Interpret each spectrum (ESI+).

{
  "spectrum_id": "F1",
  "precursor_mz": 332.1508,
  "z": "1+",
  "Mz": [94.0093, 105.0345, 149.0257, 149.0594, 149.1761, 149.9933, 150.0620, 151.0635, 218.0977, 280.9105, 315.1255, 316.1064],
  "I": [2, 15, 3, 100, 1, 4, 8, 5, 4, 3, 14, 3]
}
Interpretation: [M+NH4]+ of C18H18O5: Diethylene glycol dibenzoate, O=C(OCCOCCOC(=O)c1ccccc1)c1ccccc1. Likely class: Benzene and substituted derivatives. Confidence 0.95. Retention time: 5.4 min.
Possible structures for C18H18O5 [M+NH4]+ (probability): Diethylene glycol dibenzoate, O=C(OCCOCCOC(=O)c1ccccc1)c1ccccc1: 95%; something else: 5%
Peaks: 315.1255 C18H19O5+ loss of NH3; 149.0594 C9H9O2+ (piece *CCOC(=O)c1ccccc1); 105.0345 C7H5O+ benzoyl

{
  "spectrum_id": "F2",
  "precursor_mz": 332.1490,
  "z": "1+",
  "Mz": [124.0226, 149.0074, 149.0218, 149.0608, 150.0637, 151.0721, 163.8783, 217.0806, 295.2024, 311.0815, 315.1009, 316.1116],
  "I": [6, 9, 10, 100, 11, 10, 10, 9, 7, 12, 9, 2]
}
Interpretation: Composition C18H22NO5+; not identified further. Confidence 0.96. Retention time: 7.1 min.
Peaks: 149.0608 C9H9O2+ loss of C9H13NO3; 149.0218 C8H5O3+ loss of C10H17NO2; 124.0226 C2H6NO5+

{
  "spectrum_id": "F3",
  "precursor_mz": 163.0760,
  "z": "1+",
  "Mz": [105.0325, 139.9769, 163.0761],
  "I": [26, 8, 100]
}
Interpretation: Composition C10H11O2+; not identified further. Confidence 0.98. Retention time: 0.9 min.
Possible structures (probability): Benzoylacetone, CC(=O)CC(=O)c1ccccc1 as [M+H]+: 15%; Allyl benzoate, C=CCOC(=O)c1ccccc1 as [M+H]+: 15%; 3-hydroxypropyl benzoate, O=C(OCCCO)c1ccccc1 as [M+H-H2O]+: 5%; cyclopropyl benzoate, O=C(OC1CC1)c1ccccc1 as [M+H]+: 4%; something else: 61%
Peaks: 163.0761 C10H11O2+ (precursor); 105.0325 C7H5O+ loss of C3H6O

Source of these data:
Acquired on: maXis
Run type: blank
Method: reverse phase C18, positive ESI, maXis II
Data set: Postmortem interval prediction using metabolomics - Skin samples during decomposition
